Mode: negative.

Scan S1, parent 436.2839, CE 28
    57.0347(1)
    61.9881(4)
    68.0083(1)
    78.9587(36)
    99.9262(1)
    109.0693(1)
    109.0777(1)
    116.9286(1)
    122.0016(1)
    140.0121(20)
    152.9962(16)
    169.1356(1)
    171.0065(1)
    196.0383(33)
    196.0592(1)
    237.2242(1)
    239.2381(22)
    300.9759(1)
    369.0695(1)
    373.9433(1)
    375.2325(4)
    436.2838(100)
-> Composition C21H43NO6P-; not identified further. Class: Glycerophospholipids. Confidence 1.00. Eluted at 5.9 min.
Assigned peaks: m/z 78.9587 O3P-; m/z 140.0121 C2H7NO4P-; m/z 152.9962 C3H6O5P-; m/z 196.0383 C5H11NO5P-; m/z 239.2381 C16H31O- (loss of C5H12NO5P); m/z 375.2325 C19H36O5P- (loss of C2H7NO); m/z 436.2838 C21H43NO6P- precursor

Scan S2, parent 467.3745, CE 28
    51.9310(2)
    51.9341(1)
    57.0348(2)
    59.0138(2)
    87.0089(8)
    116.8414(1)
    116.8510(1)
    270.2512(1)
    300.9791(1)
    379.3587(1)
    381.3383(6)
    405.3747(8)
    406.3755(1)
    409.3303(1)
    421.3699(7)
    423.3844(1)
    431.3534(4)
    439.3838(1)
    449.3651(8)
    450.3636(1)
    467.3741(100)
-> Composition C28H51O5-; not identified further. Confidence 0.99. Eluted at 5.9 min.
Assigned peaks: m/z 57.0348 C3H5O-; m/z 59.0138 C2H3O2-; m/z 87.0089 C3H3O3-; m/z 379.3587 C25H47O2- (loss of C3H4O3); m/z 381.3383 C24H45O3- (loss of C4H6O2); m/z 405.3747 C27H49O2- (loss of CH2O3); m/z 421.3699 C27H49O3- (loss of CH2O2); m/z 423.3844 C27H51O3- (loss of CO2); m/z 431.3534 C28H47O3- (loss of 2 H2O); m/z 449.3651 C28H49O4- (loss of H2O); m/z 467.3741 C28H51O5- precursor

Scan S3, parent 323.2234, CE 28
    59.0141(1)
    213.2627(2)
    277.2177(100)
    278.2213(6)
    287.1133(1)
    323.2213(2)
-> Composition C19H31O4-; not identified further. Confidence 0.99. Eluted at 5.9 min.
Assigned peaks: m/z 277.2177 C18H29O2- (loss of CH2O2); m/z 323.2213 C19H31O4- precursor

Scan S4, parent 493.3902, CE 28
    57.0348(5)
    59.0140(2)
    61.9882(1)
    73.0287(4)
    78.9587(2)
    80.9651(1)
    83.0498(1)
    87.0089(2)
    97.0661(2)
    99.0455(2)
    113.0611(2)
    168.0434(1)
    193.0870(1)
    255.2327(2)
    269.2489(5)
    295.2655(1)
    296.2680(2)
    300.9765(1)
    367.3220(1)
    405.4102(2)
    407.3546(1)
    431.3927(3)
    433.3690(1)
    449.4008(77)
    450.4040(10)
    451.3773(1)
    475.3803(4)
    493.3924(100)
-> Composition C30H53O5-; not identified further. Confidence 0.99. Eluted at 5.9 min.
Assigned peaks: m/z 57.0348 C3H5O-; m/z 73.0287 C3H5O2-; m/z 269.2489 C17H33O2-; m/z 449.4008 C29H53O3- (loss of CO2); m/z 475.3803 C30H51O4- (loss of H2O); m/z 493.3924 C30H53O5- precursor

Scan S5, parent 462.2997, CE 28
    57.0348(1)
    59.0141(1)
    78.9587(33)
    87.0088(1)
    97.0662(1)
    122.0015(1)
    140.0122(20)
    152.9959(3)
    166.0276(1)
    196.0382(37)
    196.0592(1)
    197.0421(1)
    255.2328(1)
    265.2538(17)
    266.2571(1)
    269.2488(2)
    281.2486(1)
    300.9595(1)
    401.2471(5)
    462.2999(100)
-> Composition C23H45NO6P-; not identified further. Class: Glycerophospholipids. Confidence 1.00. Eluted at 5.9 min.
Assigned peaks: m/z 78.9587 O3P-; m/z 140.0122 C2H7NO4P-; m/z 152.9959 C3H6O5P-; m/z 196.0382 C5H11NO5P-; m/z 265.2538 C18H33O- (loss of C5H12NO5P); m/z 269.2488 C17H33O2- (loss of C6H12NO4P); m/z 401.2471 C21H38O5P- (loss of C2H7NO); m/z 462.2999 C23H45NO6P- precursor

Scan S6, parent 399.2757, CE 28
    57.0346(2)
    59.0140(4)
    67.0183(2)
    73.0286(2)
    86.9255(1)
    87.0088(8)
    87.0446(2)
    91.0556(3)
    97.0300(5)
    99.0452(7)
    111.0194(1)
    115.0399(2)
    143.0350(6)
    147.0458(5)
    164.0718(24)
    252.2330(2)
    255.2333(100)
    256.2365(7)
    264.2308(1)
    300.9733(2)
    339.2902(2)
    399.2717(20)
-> Ion C22H39O6-, likely [M-H]- of C22H40O6; structure open. Confidence 0.95. Eluted at 5.9 min.
Assigned peaks: m/z 59.0140 C2H3O2-; m/z 87.0088 C3H3O3-; m/z 97.0300 C5H5O2-; m/z 99.0452 C5H7O2-; m/z 143.0350 C6H7O4-; m/z 147.0458 C9H7O2-; m/z 255.2333 C16H31O2- (loss of C6H8O4); m/z 399.2717 C22H39O6- precursor

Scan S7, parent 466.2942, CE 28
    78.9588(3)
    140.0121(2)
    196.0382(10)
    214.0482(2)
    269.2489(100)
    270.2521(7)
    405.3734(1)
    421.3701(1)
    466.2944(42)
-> LPE 17:0, C22H46NO7P, [M-H]-; lysophosphatidylethanolamine by its class-specific fragments. Eluted at 5.9 min.
Assigned peaks: m/z 196.0382 C5H11NO5P-; m/z 269.2489 C17H33O2- (loss of C5H12NO5P); m/z 466.2944 C22H45NO7P- precursor

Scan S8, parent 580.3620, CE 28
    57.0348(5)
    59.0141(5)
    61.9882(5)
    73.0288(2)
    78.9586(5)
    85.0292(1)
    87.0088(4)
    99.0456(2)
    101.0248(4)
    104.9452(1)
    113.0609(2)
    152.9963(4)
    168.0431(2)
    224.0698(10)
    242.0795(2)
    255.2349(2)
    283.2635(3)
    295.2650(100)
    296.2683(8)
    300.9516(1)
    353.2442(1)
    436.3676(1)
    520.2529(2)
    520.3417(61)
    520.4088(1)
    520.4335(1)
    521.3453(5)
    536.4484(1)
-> Fragments are those of a lysophosphatidylcholine. Mass fits LPC 19:1, C27H54NO7P, as [M+HCOO]-. Eluted at 5.9 min.
Assigned peaks: m/z 57.0348 C3H5O-; m/z 59.0141 C2H3O2-; m/z 78.9586 O3P-; m/z 87.0088 C3H3O3-; m/z 101.0248 C4H5O3-; m/z 224.0698 C7H15NO5P-; m/z 295.2650 C19H35O2-; m/z 520.3417 C26H51NO7P- (loss of C2H4O2)

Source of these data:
Source: Mus musculus
MS platform: Thermo Q Exactive HF hybrid Orbitrap
Study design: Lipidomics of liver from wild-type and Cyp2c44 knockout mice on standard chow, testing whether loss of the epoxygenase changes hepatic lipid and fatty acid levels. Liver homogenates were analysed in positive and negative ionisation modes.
Medium: standard chow diet
Material: liver
Title: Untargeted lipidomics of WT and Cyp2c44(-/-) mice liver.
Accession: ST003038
